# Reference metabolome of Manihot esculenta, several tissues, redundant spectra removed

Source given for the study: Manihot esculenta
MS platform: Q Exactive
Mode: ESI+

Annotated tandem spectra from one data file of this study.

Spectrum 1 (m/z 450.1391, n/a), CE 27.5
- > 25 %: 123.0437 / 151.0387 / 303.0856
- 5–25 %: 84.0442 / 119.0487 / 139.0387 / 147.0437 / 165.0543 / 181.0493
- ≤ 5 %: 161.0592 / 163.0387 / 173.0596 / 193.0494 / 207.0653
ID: Tentative composition C21H24NO10+.
Peak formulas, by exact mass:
- m/z 84.0442 C4H6NO+
- m/z 119.0487 C8H7O+
- m/z 123.0437 C7H7O2+
- m/z 139.0387 C7H7O3+
- m/z 147.0437 C9H7O2+
- m/z 151.0387 C8H7O3+
- m/z 161.0592 C10H9O2+
- m/z 163.0387 C9H7O3+
- m/z 165.0543 C9H9O3+
- m/z 173.0596 C11H9O2+
- m/z 181.0493 C9H9O4+
- m/z 193.0494 C10H9O4+
- m/z 207.0653 C11H11O4+
- m/z 303.0856 C16H15O6+ loss of C5H9NO4

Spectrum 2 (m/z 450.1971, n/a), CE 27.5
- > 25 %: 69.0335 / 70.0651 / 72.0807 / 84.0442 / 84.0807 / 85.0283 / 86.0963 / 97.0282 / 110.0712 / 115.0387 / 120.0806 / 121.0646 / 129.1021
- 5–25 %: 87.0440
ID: The ion is C19H32NO11+.
Peak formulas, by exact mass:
- m/z 69.0335 C4H5O+
- m/z 85.0283 C4H5O2+
- m/z 87.0440 C4H7O2+
- m/z 97.0282 C5H5O2+
- m/z 115.0387 C5H7O3+
- m/z 121.0646 C8H9O+

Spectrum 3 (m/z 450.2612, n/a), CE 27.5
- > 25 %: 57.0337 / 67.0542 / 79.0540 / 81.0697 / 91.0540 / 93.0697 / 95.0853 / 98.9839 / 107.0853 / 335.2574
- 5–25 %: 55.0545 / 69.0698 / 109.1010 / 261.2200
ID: The ion is C21H41NO7P+. Likely class: Glycerophospholipids.
Peak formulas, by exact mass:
- m/z 55.0545 C4H7+
- m/z 57.0337 C3H5O+
- m/z 67.0542 C5H7+
- m/z 69.0698 C5H9+
- m/z 79.0540 C6H7+
- m/z 81.0697 C6H9+
- m/z 91.0540 C7H7+
- m/z 93.0697 C7H9+
- m/z 95.0853 C7H11+
- m/z 98.9839 H4O4P+
- m/z 107.0853 C8H11+
- m/z 109.1010 C8H13+
- m/z 261.2200 C18H29O+ loss of C3H12NO6P

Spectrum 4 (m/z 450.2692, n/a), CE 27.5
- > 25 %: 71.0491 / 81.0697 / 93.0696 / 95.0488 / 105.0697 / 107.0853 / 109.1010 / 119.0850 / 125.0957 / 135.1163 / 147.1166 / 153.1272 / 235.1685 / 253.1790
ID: The ion is C21H40NO9+.
Peak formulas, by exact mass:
- m/z 71.0491 C4H7O+
- m/z 81.0697 C6H9+
- m/z 93.0696 C7H9+
- m/z 95.0488 C6H7O+
- m/z 105.0697 C8H9+
- m/z 107.0853 C8H11+
- m/z 109.1010 C8H13+
- m/z 119.0850 C9H11+
- m/z 125.0957 C8H13O+
- m/z 135.1163 C10H15+
- m/z 147.1166 C11H15+
- m/z 153.1272 C10H17O+
- m/z 235.1685 C15H23O2+
- m/z 253.1790 C15H25O3+ loss of C6H15NO6

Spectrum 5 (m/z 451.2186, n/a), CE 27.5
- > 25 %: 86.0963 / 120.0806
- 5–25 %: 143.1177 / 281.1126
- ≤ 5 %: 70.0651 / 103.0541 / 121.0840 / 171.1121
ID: C21H31N4O7+; most likely C21H30N4O7 as [M+H]+. No structure assigned. Likely class: Polypeptides.
Peak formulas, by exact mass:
- m/z 86.0963 C5H12N+
- m/z 120.0806 C8H10N+
- m/z 143.1177 C7H15N2O+
- m/z 281.1126 C13H17N2O5+ loss of C8H14N2O2

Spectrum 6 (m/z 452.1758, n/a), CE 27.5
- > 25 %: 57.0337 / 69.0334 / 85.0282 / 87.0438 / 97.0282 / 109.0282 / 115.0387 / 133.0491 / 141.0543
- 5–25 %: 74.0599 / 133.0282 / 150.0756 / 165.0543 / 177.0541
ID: The ion is C18H30NO12+.
Peak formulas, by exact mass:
- m/z 57.0337 C3H5O+
- m/z 69.0334 C4H5O+
- m/z 85.0282 C4H5O2+
- m/z 87.0438 C4H7O2+
- m/z 97.0282 C5H5O2+
- m/z 109.0282 C6H5O2+
- m/z 115.0387 C5H7O3+
- m/z 133.0282 C8H5O2+
- m/z 133.0491 C5H9O4+
- m/z 141.0543 C7H9O3+
- m/z 150.0756 C5H12NO4+
- m/z 165.0543 C9H9O3+
- m/z 177.0541 C10H9O3+

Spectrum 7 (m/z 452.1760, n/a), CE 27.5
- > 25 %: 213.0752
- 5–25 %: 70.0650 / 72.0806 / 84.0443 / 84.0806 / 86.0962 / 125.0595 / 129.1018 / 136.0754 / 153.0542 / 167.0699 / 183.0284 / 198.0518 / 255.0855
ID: Tentative composition C18H30NO12+.
Peak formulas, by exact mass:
- m/z 125.0595 C7H9O2+
- m/z 153.0542 C8H9O3+
- m/z 167.0699 C9H11O3+
- m/z 183.0284 C8H7O5+
- m/z 198.0518 C9H10O5+•
- m/z 213.0752 C10H13O5+
- m/z 255.0855 C12H15O6+ loss of C6H15NO6

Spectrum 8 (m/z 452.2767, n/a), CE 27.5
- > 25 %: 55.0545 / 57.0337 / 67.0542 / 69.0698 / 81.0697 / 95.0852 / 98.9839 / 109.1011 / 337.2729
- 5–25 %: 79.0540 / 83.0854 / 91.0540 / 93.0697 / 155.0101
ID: The ion is C21H43NO7P+. Likely class: Glycerophospholipids.
Peak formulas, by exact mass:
- m/z 55.0545 C4H7+
- m/z 57.0337 C3H5O+
- m/z 67.0542 C5H7+
- m/z 69.0698 C5H9+
- m/z 79.0540 C6H7+
- m/z 81.0697 C6H9+
- m/z 83.0854 C6H11+
- m/z 91.0540 C7H7+
- m/z 93.0697 C7H9+
- m/z 95.0852 C7H11+
- m/z 98.9839 H4O4P+
- m/z 109.1011 C8H13+
- m/z 155.0101 C3H8O5P+

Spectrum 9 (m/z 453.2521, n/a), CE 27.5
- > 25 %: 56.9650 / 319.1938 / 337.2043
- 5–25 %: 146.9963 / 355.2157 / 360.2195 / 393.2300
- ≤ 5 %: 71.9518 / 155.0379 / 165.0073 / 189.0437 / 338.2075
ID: Unassigned.

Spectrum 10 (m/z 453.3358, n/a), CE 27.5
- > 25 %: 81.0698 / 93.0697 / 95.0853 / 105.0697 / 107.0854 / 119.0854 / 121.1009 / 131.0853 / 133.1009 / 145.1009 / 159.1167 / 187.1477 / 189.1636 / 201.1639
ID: The ion is C30H45O3+. Likely class: Prenol lipids.
Peak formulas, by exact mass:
- m/z 81.0698 C6H9+
- m/z 93.0697 C7H9+
- m/z 95.0853 C7H11+
- m/z 105.0697 C8H9+
- m/z 107.0854 C8H11+
- m/z 119.0854 C9H11+
- m/z 121.1009 C9H13+
- m/z 131.0853 C10H11+
- m/z 133.1009 C10H13+
- m/z 145.1009 C11H13+
- m/z 159.1167 C12H15+
- m/z 187.1477 C14H19+
- m/z 189.1636 C14H21+
- m/z 201.1639 C15H21+

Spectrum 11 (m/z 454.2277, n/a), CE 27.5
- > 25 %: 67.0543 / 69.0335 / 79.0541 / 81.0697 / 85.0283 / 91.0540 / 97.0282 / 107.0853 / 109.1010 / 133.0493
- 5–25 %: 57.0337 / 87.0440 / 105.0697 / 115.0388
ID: C19H36NO11+; most likely C19H32O11 as [M+NH4]+. No structure assigned.
Peak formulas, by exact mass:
- m/z 57.0337 C3H5O+
- m/z 67.0543 C5H7+
- m/z 69.0335 C4H5O+
- m/z 79.0541 C6H7+
- m/z 81.0697 C6H9+
- m/z 85.0283 C4H5O2+
- m/z 87.0440 C4H7O2+
- m/z 91.0540 C7H7+
- m/z 97.0282 C5H5O2+
- m/z 105.0697 C8H9+
- m/z 107.0853 C8H11+
- m/z 109.1010 C8H13+
- m/z 115.0388 C5H7O3+
- m/z 133.0493 C5H9O4+

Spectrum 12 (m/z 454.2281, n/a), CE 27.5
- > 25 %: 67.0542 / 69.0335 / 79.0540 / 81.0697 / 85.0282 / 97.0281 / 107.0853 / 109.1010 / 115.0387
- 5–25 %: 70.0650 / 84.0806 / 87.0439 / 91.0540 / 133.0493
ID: C19H36NO11+; most likely C19H32O11 as [M+NH4]+. No structure assigned.
Peak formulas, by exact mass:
- m/z 67.0542 C5H7+
- m/z 69.0335 C4H5O+
- m/z 79.0540 C6H7+
- m/z 81.0697 C6H9+
- m/z 85.0282 C4H5O2+
- m/z 87.0439 C4H7O2+
- m/z 91.0540 C7H7+
- m/z 97.0281 C5H5O2+
- m/z 107.0853 C8H11+
- m/z 109.1010 C8H13+
- m/z 115.0387 C5H7O3+
- m/z 133.0493 C5H9O4+

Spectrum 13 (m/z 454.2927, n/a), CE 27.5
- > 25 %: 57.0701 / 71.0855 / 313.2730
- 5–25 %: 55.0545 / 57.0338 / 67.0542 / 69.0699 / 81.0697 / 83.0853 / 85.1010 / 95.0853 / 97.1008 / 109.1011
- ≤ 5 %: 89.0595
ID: Fragments are those of a lysophosphatidylethanolamine. Mass fits LPE 16:0, C21H44NO7P, as [M+H]+.
Peak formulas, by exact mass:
- m/z 55.0545 C4H7+
- m/z 57.0338 C3H5O+
- m/z 57.0701 C4H9+
- m/z 67.0542 C5H7+
- m/z 69.0699 C5H9+
- m/z 71.0855 C5H11+
- m/z 81.0697 C6H9+
- m/z 83.0853 C6H11+
- m/z 85.1010 C6H13+
- m/z 89.0595 C4H9O2+
- m/z 95.0853 C7H11+
- m/z 97.1008 C7H13+
- m/z 109.1011 C8H13+
- m/z 313.2730 C19H37O3+ loss of C2H8NO4P

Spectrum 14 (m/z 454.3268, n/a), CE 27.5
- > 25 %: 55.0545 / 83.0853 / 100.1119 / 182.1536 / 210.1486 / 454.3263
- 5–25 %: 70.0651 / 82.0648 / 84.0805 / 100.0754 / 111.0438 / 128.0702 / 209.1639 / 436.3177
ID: C24H44N3O5+; most likely C24H43N3O5 as [M+H]+. No structure assigned.
Peak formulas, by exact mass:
- m/z 55.0545 C4H7+
- m/z 70.0651 C4H8N+
- m/z 82.0648 C5H8N+
- m/z 83.0853 C6H11+
- m/z 84.0805 C5H10N+
- m/z 100.0754 C5H10NO+
- m/z 100.1119 C6H14N+
- m/z 111.0438 C6H7O2+
- m/z 128.0702 C6H10NO2+
- m/z 182.1536 C11H20NO+
- m/z 209.1639 C12H21N2O+
- m/z 210.1486 C12H20NO2+
- m/z 436.3177 C24H42N3O4+ loss of H2O
- m/z 454.3263 C24H44N3O5+ precursor

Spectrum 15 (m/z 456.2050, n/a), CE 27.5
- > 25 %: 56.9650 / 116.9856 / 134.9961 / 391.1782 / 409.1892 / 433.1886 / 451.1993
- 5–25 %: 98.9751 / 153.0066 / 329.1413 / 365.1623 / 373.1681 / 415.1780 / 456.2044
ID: No annotation.

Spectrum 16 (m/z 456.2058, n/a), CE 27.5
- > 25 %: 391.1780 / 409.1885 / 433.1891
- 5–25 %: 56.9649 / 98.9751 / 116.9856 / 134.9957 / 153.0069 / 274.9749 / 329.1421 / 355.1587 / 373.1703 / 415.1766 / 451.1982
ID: Unassigned.

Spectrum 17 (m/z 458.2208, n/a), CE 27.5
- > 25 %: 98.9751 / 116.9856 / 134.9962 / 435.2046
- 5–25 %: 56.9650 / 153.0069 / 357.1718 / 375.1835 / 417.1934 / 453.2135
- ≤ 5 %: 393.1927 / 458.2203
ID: Unassigned.

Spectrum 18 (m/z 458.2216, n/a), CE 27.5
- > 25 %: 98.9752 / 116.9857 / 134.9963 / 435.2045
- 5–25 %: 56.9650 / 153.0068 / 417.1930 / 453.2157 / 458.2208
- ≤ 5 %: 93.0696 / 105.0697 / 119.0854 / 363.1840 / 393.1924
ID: Unknown.

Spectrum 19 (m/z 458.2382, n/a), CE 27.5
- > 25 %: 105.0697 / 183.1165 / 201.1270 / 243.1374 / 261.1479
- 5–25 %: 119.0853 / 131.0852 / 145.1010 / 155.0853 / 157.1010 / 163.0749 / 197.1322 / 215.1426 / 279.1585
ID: The ion is C22H36NO9+.
Peak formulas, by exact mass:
- m/z 105.0697 C8H9+
- m/z 119.0853 C9H11+
- m/z 131.0852 C10H11+
- m/z 145.1010 C11H13+
- m/z 155.0853 C12H11+
- m/z 157.1010 C12H13+
- m/z 163.0749 C10H11O2+
- m/z 183.1165 C14H15+
- m/z 197.1322 C15H17+
- m/z 201.1270 C14H17O+
- m/z 215.1426 C15H19O+
- m/z 243.1374 C16H19O2+
- m/z 261.1479 C16H21O3+ loss of C6H15NO6
- m/z 279.1585 C16H23O4+ loss of C6H13NO5

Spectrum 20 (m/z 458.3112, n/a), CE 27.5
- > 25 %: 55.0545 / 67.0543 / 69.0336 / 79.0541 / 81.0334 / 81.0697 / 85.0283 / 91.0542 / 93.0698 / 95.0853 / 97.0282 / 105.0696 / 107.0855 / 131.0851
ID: C24H44NO7+; most likely C24H40O7 as [M+NH4]+. No structure assigned.
Peak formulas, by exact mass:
- m/z 55.0545 C4H7+
- m/z 67.0543 C5H7+
- m/z 69.0336 C4H5O+
- m/z 79.0541 C6H7+
- m/z 81.0334 C5H5O+
- m/z 81.0697 C6H9+
- m/z 85.0283 C4H5O2+
- m/z 91.0542 C7H7+
- m/z 93.0698 C7H9+
- m/z 95.0853 C7H11+
- m/z 97.0282 C5H5O2+
- m/z 105.0696 C8H9+
- m/z 107.0855 C8H11+
- m/z 131.0851 C10H11+

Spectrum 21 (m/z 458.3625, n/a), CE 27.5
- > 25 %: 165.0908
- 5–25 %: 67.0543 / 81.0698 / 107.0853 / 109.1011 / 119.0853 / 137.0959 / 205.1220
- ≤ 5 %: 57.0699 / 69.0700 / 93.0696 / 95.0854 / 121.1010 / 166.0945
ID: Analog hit: FA 19:1 amide of dopamine | [M+H-H2O]+ | delta +44.0262 | +C2H4O. Ion formula C29H48NO3+. The scaffold is a hypothesis.
Peak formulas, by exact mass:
- m/z 57.0699 C4H9+
- m/z 67.0543 C5H7+
- m/z 69.0700 C5H9+
- m/z 81.0698 C6H9+
- m/z 93.0696 C7H9+
- m/z 95.0854 C7H11+
- m/z 107.0853 C8H11+
- m/z 109.1011 C8H13+
- m/z 119.0853 C9H11+
- m/z 121.1010 C9H13+
- m/z 137.0959 C9H13O+
- m/z 165.0908 C10H13O2+

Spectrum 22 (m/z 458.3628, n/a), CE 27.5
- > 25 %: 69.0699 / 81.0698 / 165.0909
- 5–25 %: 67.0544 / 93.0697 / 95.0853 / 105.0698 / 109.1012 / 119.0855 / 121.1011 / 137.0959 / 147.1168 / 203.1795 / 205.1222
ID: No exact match. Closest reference: FA 19:1 amide of dopamine ([M+H-H2O]+ 414.3367), shifted by +44.0262 (+C2H4O). That gives C29H48NO3+. Treat the relationship as a lead only.
Peak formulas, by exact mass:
- m/z 67.0544 C5H7+
- m/z 69.0699 C5H9+
- m/z 81.0698 C6H9+
- m/z 93.0697 C7H9+
- m/z 95.0853 C7H11+
- m/z 105.0698 C8H9+
- m/z 109.1012 C8H13+
- m/z 119.0855 C9H11+
- m/z 121.1011 C9H13+
- m/z 137.0959 C9H13O+
- m/z 165.0909 C10H13O2+

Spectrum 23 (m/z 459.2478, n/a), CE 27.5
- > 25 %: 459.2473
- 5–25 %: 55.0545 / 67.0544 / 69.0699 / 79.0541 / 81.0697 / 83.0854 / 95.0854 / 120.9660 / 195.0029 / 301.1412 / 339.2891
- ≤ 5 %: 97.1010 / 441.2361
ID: C21H41NaO7P+; most likely C21H41O7P as [M+Na]+. No structure assigned. Likely class: Glycerophospholipids.
Peak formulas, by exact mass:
- m/z 55.0545 C4H7+
- m/z 67.0544 C5H7+
- m/z 69.0699 C5H9+
- m/z 79.0541 C6H7+
- m/z 81.0697 C6H9+
- m/z 83.0854 C6H11+
- m/z 95.0854 C7H11+
- m/z 97.1010 C7H13+
- m/z 195.0029 C3H9NaO6P+
- m/z 301.1412 C11H26O7P+ loss of C10H15Na
- m/z 441.2361 C21H39NaO6P+ loss of H2O
- m/z 459.2473 C21H41NaO7P+ precursor

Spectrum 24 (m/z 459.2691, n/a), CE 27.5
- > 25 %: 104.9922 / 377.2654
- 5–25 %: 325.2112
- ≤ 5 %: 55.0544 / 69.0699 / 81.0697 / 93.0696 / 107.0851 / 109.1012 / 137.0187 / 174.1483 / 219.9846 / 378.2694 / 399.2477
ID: No confident match or formula.

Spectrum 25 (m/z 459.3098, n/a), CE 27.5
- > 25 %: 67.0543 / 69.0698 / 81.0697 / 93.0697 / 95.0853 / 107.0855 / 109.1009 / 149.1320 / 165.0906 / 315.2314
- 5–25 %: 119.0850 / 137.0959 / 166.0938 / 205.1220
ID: The ion is C28H43O5+.
Peak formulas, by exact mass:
- m/z 67.0543 C5H7+
- m/z 69.0698 C5H9+
- m/z 81.0697 C6H9+
- m/z 93.0697 C7H9+
- m/z 95.0853 C7H11+
- m/z 107.0855 C8H11+
- m/z 109.1009 C8H13+
- m/z 119.0850 C9H11+
- m/z 137.0959 C9H13O+
- m/z 149.1320 C11H17+
- m/z 165.0906 C10H13O2+
- m/z 205.1220 C13H17O2+
- m/z 315.2314 C21H31O2+ loss of C7H12O3

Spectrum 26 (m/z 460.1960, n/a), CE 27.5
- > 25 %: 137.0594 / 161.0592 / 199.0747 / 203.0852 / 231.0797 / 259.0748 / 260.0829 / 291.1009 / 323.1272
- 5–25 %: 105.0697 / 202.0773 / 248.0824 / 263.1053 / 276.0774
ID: C24H30NO8+; most likely C24H26O8 as [M+NH4]+. No structure assigned.
Peak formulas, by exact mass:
- m/z 105.0697 C8H9+
- m/z 137.0594 C8H9O2+
- m/z 161.0592 C10H9O2+
- m/z 199.0747 C13H11O2+
- m/z 202.0773 C16H10+•
- m/z 203.0852 C16H11+
- m/z 231.0797 C17H11O+
- m/z 248.0824 C17H12O2+•
- m/z 263.1053 C18H15O2+ loss of C6H15NO6
- m/z 323.1272 C20H19O4+ loss of C4H11NO4
Ranked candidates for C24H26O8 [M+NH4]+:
- Dimeric coniferyl acetate, COc1cc(C2Oc3c(OC)cc(C=CCOC(C)=O)cc3C2COC(C)=O)ccc1O, p=0.48
- not listed, p=0.52

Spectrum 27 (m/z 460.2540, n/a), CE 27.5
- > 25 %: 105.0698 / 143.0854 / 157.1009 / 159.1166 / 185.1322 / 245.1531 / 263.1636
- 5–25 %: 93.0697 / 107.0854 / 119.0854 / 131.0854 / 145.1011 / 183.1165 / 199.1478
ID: C22H38NO9+; most likely C22H34O9 as [M+NH4]+. No structure assigned.
Peak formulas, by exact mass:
- m/z 93.0697 C7H9+
- m/z 105.0698 C8H9+
- m/z 107.0854 C8H11+
- m/z 119.0854 C9H11+
- m/z 131.0854 C10H11+
- m/z 143.0854 C11H11+
- m/z 145.1011 C11H13+
- m/z 157.1009 C12H13+
- m/z 159.1166 C12H15+
- m/z 183.1165 C14H15+
- m/z 185.1322 C14H17+
- m/z 199.1478 C15H19+
- m/z 245.1531 C16H21O2+
- m/z 263.1636 C16H23O3+ loss of C6H15NO6
Ranked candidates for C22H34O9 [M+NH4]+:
- CC1CCCC=CC2CC(OC3OC(CO)C(O)C(O)C3O)CC2C(O)C=CC(=O)O1, p=0.17
- not listed, p=0.83

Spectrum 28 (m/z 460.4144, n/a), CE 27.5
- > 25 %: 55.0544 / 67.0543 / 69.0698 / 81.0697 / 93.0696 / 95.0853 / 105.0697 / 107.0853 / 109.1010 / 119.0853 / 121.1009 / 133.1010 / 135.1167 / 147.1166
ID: C30H54NO2+; most likely C30H50O2 as [M+NH4]+. No structure assigned. Likely class: Prenol lipids.
Peak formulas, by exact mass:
- m/z 55.0544 C4H7+
- m/z 67.0543 C5H7+
- m/z 69.0698 C5H9+
- m/z 81.0697 C6H9+
- m/z 93.0696 C7H9+
- m/z 95.0853 C7H11+
- m/z 105.0697 C8H9+
- m/z 107.0853 C8H11+
- m/z 109.1010 C8H13+
- m/z 119.0853 C9H11+
- m/z 121.1009 C9H13+
- m/z 133.1010 C10H13+
- m/z 135.1167 C10H15+
- m/z 147.1166 C11H15+
Ranked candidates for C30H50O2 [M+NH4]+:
- diepoxysqualene, CC(=CCCC=C(C)CCC=C(C)CCC1OC1(C)C)CCC=C(C)CCC1OC1(C)C, p=0.20
- CC(=CCCC=C(C)CCC1OC1(C)C)CCC=C(C)CCC=C(C)CCC1OC1(C)C, p=0.03
- not listed, p=0.77

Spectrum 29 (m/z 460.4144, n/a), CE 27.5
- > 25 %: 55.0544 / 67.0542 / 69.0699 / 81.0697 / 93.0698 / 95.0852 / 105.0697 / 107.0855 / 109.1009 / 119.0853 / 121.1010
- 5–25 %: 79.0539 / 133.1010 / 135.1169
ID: C30H54NO2+; most likely C30H50O2 as [M+NH4]+. No structure assigned. Likely class: Prenol lipids.
Peak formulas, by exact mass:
- m/z 55.0544 C4H7+
- m/z 67.0542 C5H7+
- m/z 69.0699 C5H9+
- m/z 79.0539 C6H7+
- m/z 81.0697 C6H9+
- m/z 93.0698 C7H9+
- m/z 95.0852 C7H11+
- m/z 105.0697 C8H9+
- m/z 107.0855 C8H11+
- m/z 109.1009 C8H13+
- m/z 119.0853 C9H11+
- m/z 121.1010 C9H13+
- m/z 133.1010 C10H13+
- m/z 135.1169 C10H15+
Ranked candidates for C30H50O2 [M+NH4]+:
- diepoxysqualene, CC(=CCCC=C(C)CCC=C(C)CCC1OC1(C)C)CCC=C(C)CCC1OC1(C)C, p=0.20
- CC(=CCCC=C(C)CCC1OC1(C)C)CCC=C(C)CCC=C(C)CCC1OC1(C)C, p=0.03
- not listed, p=0.77

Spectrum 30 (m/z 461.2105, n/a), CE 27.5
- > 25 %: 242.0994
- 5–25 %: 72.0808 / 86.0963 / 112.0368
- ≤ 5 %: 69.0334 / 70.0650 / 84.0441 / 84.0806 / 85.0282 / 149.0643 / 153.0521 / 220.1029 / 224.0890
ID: The ion is C18H34N2NaO10+.
Peak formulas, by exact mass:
- m/z 72.0808 C4H10N+
- m/z 86.0963 C5H12N+
- m/z 112.0368 C3H7NNaO2+
- m/z 224.0890 C9H15NNaO4+
- m/z 242.0994 C9H17NNaO5+

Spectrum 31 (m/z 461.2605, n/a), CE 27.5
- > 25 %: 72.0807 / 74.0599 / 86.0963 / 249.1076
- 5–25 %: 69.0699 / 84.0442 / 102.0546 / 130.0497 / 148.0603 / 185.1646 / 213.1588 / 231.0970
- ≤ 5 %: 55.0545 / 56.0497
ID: C20H37N4O8+; most likely C20H36N4O8 as [M+H]+. No structure assigned. Likely class: Polypeptides.
Peak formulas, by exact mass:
- m/z 55.0545 C4H7+
- m/z 56.0497 C3H6N+
- m/z 69.0699 C5H9+
- m/z 72.0807 C4H10N+
- m/z 74.0599 C3H8NO+
- m/z 84.0442 C4H6NO+
- m/z 86.0963 C5H12N+
- m/z 102.0546 C4H8NO2+
- m/z 130.0497 C5H8NO3+
- m/z 148.0603 C5H10NO4+
- m/z 185.1646 C10H21N2O+
- m/z 213.1588 C11H21N2O2+
- m/z 231.0970 C9H15N2O5+
- m/z 249.1076 C9H17N2O6+

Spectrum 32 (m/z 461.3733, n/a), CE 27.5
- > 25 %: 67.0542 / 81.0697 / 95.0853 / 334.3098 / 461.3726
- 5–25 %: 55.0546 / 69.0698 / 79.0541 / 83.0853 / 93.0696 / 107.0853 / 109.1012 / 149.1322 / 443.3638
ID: The ion is C28H49N2O3+.
Peak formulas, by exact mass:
- m/z 55.0546 C4H7+
- m/z 67.0542 C5H7+
- m/z 69.0698 C5H9+
- m/z 79.0541 C6H7+
- m/z 81.0697 C6H9+
- m/z 83.0853 C6H11+
- m/z 93.0696 C7H9+
- m/z 95.0853 C7H11+
- m/z 107.0853 C8H11+
- m/z 109.1012 C8H13+
- m/z 149.1322 C11H17+
- m/z 334.3098 C22H40NO+ loss of C6H9NO2
- m/z 443.3638 C28H47N2O2+ loss of H2O
- m/z 461.3726 C28H49N2O3+ precursor

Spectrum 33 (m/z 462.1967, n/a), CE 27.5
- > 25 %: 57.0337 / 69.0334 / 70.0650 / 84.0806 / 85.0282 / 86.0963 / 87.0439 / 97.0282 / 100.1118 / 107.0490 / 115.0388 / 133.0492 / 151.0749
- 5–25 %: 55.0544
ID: Formula only (level 4): ion C20H32NO11+; adduct uncertain.
Peak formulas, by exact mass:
- m/z 55.0544 C4H7+
- m/z 57.0337 C3H5O+
- m/z 69.0334 C4H5O+
- m/z 85.0282 C4H5O2+
- m/z 87.0439 C4H7O2+
- m/z 97.0282 C5H5O2+
- m/z 107.0490 C7H7O+
- m/z 115.0388 C5H7O3+
- m/z 133.0492 C5H9O4+
- m/z 151.0749 C9H11O2+
